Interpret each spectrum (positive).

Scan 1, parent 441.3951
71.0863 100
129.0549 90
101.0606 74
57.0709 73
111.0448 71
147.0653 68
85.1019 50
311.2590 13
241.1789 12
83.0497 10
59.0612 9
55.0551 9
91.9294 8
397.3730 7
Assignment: Ion C27H53O4+, likely [M+H]+ of C27H52O4; structure open. Class: Fatty Acyls. Estimated probability 0.88. It comes off at 4 s.
Peaks:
55.0551 C4H7+
57.0709 C4H9+
71.0863 C5H11+
83.0497 C5H7O+
85.1019 C6H13+
101.0606 C5H9O2+
111.0448 C6H7O2+
129.0549 C6H9O3+
147.0653 C6H11O4+
311.2590 C19H35O3+
397.3730 C25H49O3+
Ranked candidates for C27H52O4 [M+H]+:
CCCCCCCCCCCCCOC(=O)CCCCC(=O)OCCCCCCCC (in silico) 14%
something else 86%

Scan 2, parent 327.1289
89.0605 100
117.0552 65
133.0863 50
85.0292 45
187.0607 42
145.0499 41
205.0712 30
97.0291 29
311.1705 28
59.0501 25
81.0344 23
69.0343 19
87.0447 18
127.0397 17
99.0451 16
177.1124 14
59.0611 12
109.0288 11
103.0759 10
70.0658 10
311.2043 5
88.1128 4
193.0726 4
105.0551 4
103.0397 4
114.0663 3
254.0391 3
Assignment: Ion C12H23O10+, likely [M+H]+ of C12H22O10; structure open. Estimated probability 0.96. It comes off at 98 s.
Peaks:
59.0501 C3H7O+
69.0343 C4H5O+
81.0344 C5H5O+
85.0292 C4H5O2+
87.0447 C4H7O2+
89.0605 C4H9O2+
97.0291 C5H5O2+
99.0451 C5H7O2+
103.0759 C5H11O2+
109.0288 C6H5O2+
117.0552 C5H9O3+
127.0397 C6H7O3+
133.0863 C6H13O3+
145.0499 C6H9O4+
177.1124 C8H17O4+
205.0712 C8H13O6+

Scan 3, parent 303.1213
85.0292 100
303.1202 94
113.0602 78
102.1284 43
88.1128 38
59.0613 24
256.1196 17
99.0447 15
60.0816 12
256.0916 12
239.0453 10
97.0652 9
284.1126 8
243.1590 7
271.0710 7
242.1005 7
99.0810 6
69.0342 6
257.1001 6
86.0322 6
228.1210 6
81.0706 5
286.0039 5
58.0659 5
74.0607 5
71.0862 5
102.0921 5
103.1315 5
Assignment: Ion formula C15H20NaO5+; adduct and structure open. This ion alone may not settle the call. Estimated probability 0.93. It comes off at 109 s.
Peaks:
69.0342 C4H5O+
71.0862 C5H11+
81.0706 C6H9+
85.0292 C4H5O2+
97.0652 C6H9O+
99.0447 C5H7O2+
99.0810 C6H11O+
113.0602 C6H9O2+
303.1202 C15H20NaO5+ (precursor)

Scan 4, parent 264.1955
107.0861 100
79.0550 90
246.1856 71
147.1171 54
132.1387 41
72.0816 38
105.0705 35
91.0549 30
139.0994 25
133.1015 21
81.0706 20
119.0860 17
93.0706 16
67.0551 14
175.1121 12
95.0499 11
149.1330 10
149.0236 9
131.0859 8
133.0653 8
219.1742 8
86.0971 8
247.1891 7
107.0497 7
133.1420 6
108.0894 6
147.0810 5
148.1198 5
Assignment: Ion formula C16H26NO2+; adduct and structure open. Estimated probability 1.00. It comes off at 124 s.
Peaks:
67.0551 C5H7+
72.0816 C4H10N+
79.0550 C6H7+
81.0706 C6H9+
86.0971 C5H12N+
91.0549 C7H7+
93.0706 C7H9+
95.0499 C6H7O+
105.0705 C8H9+
107.0497 C7H7O+
107.0861 C8H11+
119.0860 C9H11+
131.0859 C10H11+
132.1387 C7H18NO+
133.0653 C9H9O+
133.1015 C10H13+
147.0810 C10H11O+
147.1171 C11H15+
149.1330 C11H17+
175.1121 C12H15O+
219.1742 C15H23O+
246.1856 C16H24NO+

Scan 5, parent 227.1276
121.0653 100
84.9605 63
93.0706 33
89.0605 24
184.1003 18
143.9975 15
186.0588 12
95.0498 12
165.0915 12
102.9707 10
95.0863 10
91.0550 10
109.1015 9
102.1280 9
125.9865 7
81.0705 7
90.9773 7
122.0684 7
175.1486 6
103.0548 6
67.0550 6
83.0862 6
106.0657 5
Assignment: Ion formula C12H19O4+; adduct and structure open. May be an in-source fragment. Estimated probability 0.98. It comes off at 219 s.
Peaks:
67.0550 C5H7+
81.0705 C6H9+
83.0862 C6H11+
89.0605 C4H9O2+
91.0550 C7H7+
93.0706 C7H9+
95.0498 C6H7O+
95.0863 C7H11+
103.0548 C8H7+
109.1015 C8H13+
121.0653 C8H9O+
165.0915 C10H13O2+

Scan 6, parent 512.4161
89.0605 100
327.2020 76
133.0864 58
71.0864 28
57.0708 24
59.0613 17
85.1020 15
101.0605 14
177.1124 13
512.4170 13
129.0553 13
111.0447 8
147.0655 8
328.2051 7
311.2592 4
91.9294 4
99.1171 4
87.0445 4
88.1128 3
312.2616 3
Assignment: Ion C26H58NO8+, likely [M+NH4]+ of C26H54O8; structure open. Class: Organooxygen compounds. Estimated probability 0.90. It comes off at 221 s.
Peaks:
57.0708 C4H9+
71.0864 C5H11+
85.1020 C6H13+
89.0605 C4H9O2+
101.0605 C5H9O2+
111.0447 C6H7O2+
129.0553 C6H9O3+
133.0864 C6H13O3+
147.0655 C6H11O4+
177.1124 C8H17O4+
327.2020 C14H31O8+
512.4170 C26H58NO8+ (precursor)
Ranked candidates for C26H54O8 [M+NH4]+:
Dodecylheptaglycol, CCCCCCCCCCCCOCCOCCOCCOCCOCCOCCOCCO 30%
CCCCCCCCCCC(C)OCCOCCOCCOCCOCCOCCOCCO (in silico) 5%
something else 65%

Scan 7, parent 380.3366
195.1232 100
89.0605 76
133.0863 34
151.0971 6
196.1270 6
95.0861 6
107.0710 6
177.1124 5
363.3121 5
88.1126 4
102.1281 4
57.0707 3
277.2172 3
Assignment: Ion formula C20H46NO5+; adduct and structure open. Estimated probability 0.99. It comes off at 240 s.
Peaks:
95.0861 C7H11+
107.0710 C4H11O3+
151.0971 C6H15O4+
195.1232 C8H19O5+
363.3121 C20H43O5+

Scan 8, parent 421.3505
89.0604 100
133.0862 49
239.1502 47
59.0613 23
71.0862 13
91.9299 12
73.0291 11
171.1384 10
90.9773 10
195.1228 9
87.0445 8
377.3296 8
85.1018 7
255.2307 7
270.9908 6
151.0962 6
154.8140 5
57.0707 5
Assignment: Ion C23H49O6+, likely [M+H]+ of C23H48O6; structure open. Class: Organooxygen compounds. Estimated probability 0.94. It comes off at 267 s.
Peaks:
57.0707 C4H9+
71.0862 C5H11+
73.0291 C3H5O2+
85.1018 C6H13+
87.0445 C4H7O2+
151.0962 C6H15O4+
171.1384 C10H19O2+
195.1228 C8H19O5+
239.1502 C10H23O6+
377.3296 C21H45O5+
Ranked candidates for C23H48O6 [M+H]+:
2-[2-[2-[2-(2-tridecoxyethoxy)ethoxy]ethoxy]ethoxy]ethanol, CCCCCCCCCCCCCOCCOCCOCCOCCOCCO 16%
CCCCCCCCCCCC(C)OCCOCCOCCOCCOCCO (in silico) 8%
something else 76%

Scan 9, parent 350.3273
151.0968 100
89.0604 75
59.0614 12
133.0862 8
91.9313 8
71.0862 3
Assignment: Ion C19H44NO4+, likely [M+NH4]+ of C19H40O4; structure open. Class: Organooxygen compounds. Estimated probability 0.94. It comes off at 275 s.
Peaks:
151.0968 C6H15O4+
Ranked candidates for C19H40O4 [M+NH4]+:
2-[2-(2-tridecoxyethoxy)ethoxy]ethanol, CCCCCCCCCCCCCOCCOCCOCCO 50%
2-[2-(2-tridecan-2-yloxyethoxy)ethoxy]ethanol, CCCCCCCCCCCC(C)OCCOCCOCCO 9%
something else 41%

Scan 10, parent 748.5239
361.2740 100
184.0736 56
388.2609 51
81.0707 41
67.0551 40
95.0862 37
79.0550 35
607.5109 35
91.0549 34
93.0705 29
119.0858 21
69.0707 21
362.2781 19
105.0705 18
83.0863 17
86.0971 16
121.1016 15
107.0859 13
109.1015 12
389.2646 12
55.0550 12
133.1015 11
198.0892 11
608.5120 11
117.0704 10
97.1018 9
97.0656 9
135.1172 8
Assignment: Ion formula C43H75NO7P+; adduct and structure open. Class: Glycerophospholipids. Estimated probability 0.99. It comes off at 741 s.
Peaks:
55.0550 C4H7+
67.0551 C5H7+
69.0707 C5H9+
79.0550 C6H7+
81.0707 C6H9+
83.0863 C6H11+
86.0971 C5H12N+
91.0549 C7H7+
93.0705 C7H9+
95.0862 C7H11+
97.0656 C6H9O+
97.1018 C7H13+
105.0705 C8H9+
107.0859 C8H11+
109.1015 C8H13+
117.0704 C9H9+
119.0858 C9H11+
121.1016 C9H13+
133.1015 C10H13+
135.1172 C10H15+
184.0736 C5H15NO4P+
198.0892 C6H17NO4P+
361.2740 C23H37O3+
388.2609 C20H39NO4P+

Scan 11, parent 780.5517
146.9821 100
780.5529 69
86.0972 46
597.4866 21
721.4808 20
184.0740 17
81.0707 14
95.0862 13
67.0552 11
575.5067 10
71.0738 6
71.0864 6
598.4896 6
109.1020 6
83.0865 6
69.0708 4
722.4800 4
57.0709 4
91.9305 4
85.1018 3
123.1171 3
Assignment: Ion formula C42H80NNaO8P+; adduct and structure open. Class: Glycerophospholipids. Estimated probability 0.96. It comes off at 744 s.
Peaks:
57.0709 C4H9+
67.0552 C5H7+
69.0708 C5H9+
71.0864 C5H11+
81.0707 C6H9+
83.0865 C6H11+
86.0972 C5H12N+
95.0862 C7H11+
109.1020 C8H13+
146.9821 C2H5NaO4P+
721.4808 C39H71NaO8P+
722.4800 C38H70NNaO8P+
780.5529 C42H80NNaO8P+ (precursor)

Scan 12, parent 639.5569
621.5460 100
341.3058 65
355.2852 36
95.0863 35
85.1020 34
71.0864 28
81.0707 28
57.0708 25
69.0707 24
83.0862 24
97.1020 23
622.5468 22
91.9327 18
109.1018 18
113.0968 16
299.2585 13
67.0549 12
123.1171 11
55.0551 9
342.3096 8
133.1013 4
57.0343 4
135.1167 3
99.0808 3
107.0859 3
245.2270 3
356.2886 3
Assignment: Ion formula C39H75O6+; adduct and structure open. Estimated probability 0.94. It comes off at 773 s.
Peaks:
55.0551 C4H7+
57.0708 C4H9+
67.0549 C5H7+
69.0707 C5H9+
71.0864 C5H11+
81.0707 C6H9+
83.0862 C6H11+
85.1020 C6H13+
95.0863 C7H11+
97.1020 C7H13+
109.1018 C8H13+
113.0968 C7H13O+
123.1171 C9H15+
133.1013 C10H13+
299.2585 C18H35O3+
341.3058 C21H41O3+
355.2852 C21H39O4+
621.5460 C39H73O5+

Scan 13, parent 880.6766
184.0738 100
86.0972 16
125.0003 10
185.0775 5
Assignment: Ion formula C51H95NO8P+; adduct and structure open. Class: Glycerophospholipids. Estimated probability 1.00. It comes off at 783 s.
Peaks:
86.0972 C5H12N+
125.0003 C2H6O4P+
184.0738 C5H15NO4P+

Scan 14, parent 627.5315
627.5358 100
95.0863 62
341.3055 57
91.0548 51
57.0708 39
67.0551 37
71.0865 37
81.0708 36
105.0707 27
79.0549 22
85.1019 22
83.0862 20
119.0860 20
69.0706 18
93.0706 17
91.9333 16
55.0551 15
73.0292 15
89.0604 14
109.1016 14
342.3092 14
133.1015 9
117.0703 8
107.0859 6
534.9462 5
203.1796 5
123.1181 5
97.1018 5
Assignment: Ion formula C39H72NaO4+; adduct and structure open. This ion alone may not settle the call. Estimated probability 0.97. It comes off at 785 s.
Peaks:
55.0551 C4H7+
57.0708 C4H9+
67.0551 C5H7+
69.0706 C5H9+
71.0865 C5H11+
73.0292 C3H5O2+
79.0549 C6H7+
81.0708 C6H9+
83.0862 C6H11+
85.1019 C6H13+
91.0548 C7H7+
93.0706 C7H9+
95.0863 C7H11+
97.1018 C7H13+
105.0707 C8H9+
107.0859 C8H11+
109.1016 C8H13+
117.0703 C9H9+
119.0860 C9H11+
123.1181 C9H15+
133.1015 C10H13+
341.3055 C21H41O3+
627.5358 C39H72NaO4+ (precursor)

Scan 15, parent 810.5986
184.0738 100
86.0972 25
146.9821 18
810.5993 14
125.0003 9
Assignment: Ion formula C46H85NO8P+; adduct and structure open. Class: Glycerophospholipids. Estimated probability 0.99. It comes off at 807 s.
Peaks:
86.0972 C5H12N+
125.0003 C2H6O4P+
184.0738 C5H15NO4P+
810.5993 C46H85NO8P+ (precursor)

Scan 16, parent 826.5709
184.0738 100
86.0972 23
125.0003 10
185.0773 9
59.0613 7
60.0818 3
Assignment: Ion formula C47H82NNaO7P+; adduct and structure open. Class: Glycerophospholipids. This ion alone may not settle the call. Estimated probability 0.96. It comes off at 820 s.
Peaks:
86.0972 C5H12N+

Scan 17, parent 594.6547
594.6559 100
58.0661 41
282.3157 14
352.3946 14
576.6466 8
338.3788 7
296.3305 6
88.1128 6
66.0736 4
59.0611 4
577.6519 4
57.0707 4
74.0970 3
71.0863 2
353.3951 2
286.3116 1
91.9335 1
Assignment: Ion formula C40H84NO+; adduct and structure open. Estimated probability 0.94. It comes off at 912 s.
Peaks:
57.0707 C4H9+
58.0661 C3H8N+
71.0863 C5H11+
74.0970 C4H12N+
88.1128 C5H14N+
282.3157 C19H40N+
338.3788 C23H48N+
352.3946 C24H50N+
576.6466 C40H82N+
594.6559 C40H84NO+ (precursor)

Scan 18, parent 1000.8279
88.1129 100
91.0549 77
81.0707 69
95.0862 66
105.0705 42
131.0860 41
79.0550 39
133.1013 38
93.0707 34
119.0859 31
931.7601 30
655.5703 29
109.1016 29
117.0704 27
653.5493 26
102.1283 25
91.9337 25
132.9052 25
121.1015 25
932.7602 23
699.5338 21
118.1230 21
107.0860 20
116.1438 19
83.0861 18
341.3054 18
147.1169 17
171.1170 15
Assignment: Best ion formula, uncertain: C65H110NO6+. Estimated probability 0.50. It comes off at 983 s.
Peaks:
79.0550 C6H7+
81.0707 C6H9+
83.0861 C6H11+
91.0549 C7H7+
93.0707 C7H9+
95.0862 C7H11+
105.0705 C8H9+
107.0860 C8H11+
109.1016 C8H13+
117.0704 C9H9+
119.0859 C9H11+
121.1015 C9H13+
131.0860 C10H11+
133.1013 C10H13+
147.1169 C11H15+
171.1170 C13H15+
341.3054 C21H41O3+
653.5493 C43H73O4+
655.5703 C43H75O4+
699.5338 C47H71O4+
932.7602 C64H100O4+•

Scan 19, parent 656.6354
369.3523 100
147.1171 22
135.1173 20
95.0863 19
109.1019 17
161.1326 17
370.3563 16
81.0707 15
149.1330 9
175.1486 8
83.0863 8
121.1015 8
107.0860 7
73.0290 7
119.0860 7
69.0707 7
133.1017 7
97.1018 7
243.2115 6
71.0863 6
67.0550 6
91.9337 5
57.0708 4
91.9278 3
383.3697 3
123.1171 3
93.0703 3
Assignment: Fragments are those of a cholesteryl ester. Mass fits CE 17:0, C44H78O2, as [M+NH4]+. It comes off at 1048 s.
Peaks:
67.0550 C5H7+
69.0707 C5H9+
71.0863 C5H11+
73.0290 C3H5O2+
81.0707 C6H9+
83.0863 C6H11+
95.0863 C7H11+
97.1018 C7H13+
107.0860 C8H11+
109.1019 C8H13+
119.0860 C9H11+
121.1015 C9H13+
133.1017 C10H13+
135.1173 C10H15+
147.1171 C11H15+
149.1330 C11H17+
161.1326 C12H17+
175.1486 C13H19+
243.2115 C18H27+
369.3523 C27H45+

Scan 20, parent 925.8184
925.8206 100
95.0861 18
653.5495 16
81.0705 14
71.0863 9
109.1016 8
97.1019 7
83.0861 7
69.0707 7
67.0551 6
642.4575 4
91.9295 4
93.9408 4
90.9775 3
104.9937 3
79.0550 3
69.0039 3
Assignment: Best ion formula, uncertain: C58H110NaO6+. It comes off at 1051 s.
Peaks:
67.0551 C5H7+
69.0707 C5H9+
71.0863 C5H11+
79.0550 C6H7+
81.0705 C6H9+
83.0861 C6H11+
95.0861 C7H11+
97.1019 C7H13+
109.1016 C8H13+
653.5495 C41H74NaO4+
925.8206 C58H110NaO6+ (precursor)

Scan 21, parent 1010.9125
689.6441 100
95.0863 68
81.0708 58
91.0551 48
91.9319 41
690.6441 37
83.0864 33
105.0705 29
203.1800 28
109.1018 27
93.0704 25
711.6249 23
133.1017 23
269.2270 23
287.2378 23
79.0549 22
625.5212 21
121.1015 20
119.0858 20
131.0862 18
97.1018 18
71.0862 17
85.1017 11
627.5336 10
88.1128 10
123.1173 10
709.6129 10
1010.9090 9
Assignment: Ion formula C65H120NO6+; adduct and structure open. Class: Glycerolipids. Estimated probability 1.00. It comes off at 1052 s.
Peaks:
71.0862 C5H11+
79.0549 C6H7+
81.0708 C6H9+
83.0864 C6H11+
85.1017 C6H13+
91.0551 C7H7+
93.0704 C7H9+
95.0863 C7H11+
97.1018 C7H13+
105.0705 C8H9+
109.1018 C8H13+
119.0858 C9H11+
121.1015 C9H13+
123.1173 C9H15+
131.0862 C10H11+
133.1017 C10H13+
203.1800 C15H23+
269.2270 C20H29+
287.2378 C20H31O+
625.5212 C41H69O4+
627.5336 C41H71O4+
689.6441 C45H85O4+
690.6441 C44H84NO4+
709.6129 C47H81O4+
711.6249 C46H81NO4+•
1010.9090 C65H120NO6+ (precursor)

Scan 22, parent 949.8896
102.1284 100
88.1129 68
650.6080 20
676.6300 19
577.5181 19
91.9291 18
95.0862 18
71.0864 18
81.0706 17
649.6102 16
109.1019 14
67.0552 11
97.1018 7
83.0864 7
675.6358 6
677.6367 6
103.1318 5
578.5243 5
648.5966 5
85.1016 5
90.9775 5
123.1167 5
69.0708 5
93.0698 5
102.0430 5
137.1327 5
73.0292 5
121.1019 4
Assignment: Ion formula C59H117N2O6+; adduct and structure open. This ion alone may not settle the call. Estimated probability 0.98. It comes off at 1056 s.
Peaks:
67.0552 C5H7+
69.0708 C5H9+
71.0864 C5H11+
73.0292 C3H5O2+
81.0706 C6H9+
83.0864 C6H11+
85.1016 C6H13+
88.1129 C5H14N+
93.0698 C7H9+
95.0862 C7H11+
97.1018 C7H13+
102.1284 C6H16N+
109.1019 C8H13+
121.1019 C9H13+
123.1167 C9H15+
137.1327 C10H17+
648.5966 C41H78NO4+
650.6080 C41H80NO4+
675.6358 C44H83O4+
676.6300 C43H82NO4+

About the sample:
Species: Homo sapiens
Instrument: Q-Exactive
Preparation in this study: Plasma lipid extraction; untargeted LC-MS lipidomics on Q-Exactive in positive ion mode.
Material: plasma
Clinical group: normal control
Method: positive mode LC-MS, Q-Exactive
Title: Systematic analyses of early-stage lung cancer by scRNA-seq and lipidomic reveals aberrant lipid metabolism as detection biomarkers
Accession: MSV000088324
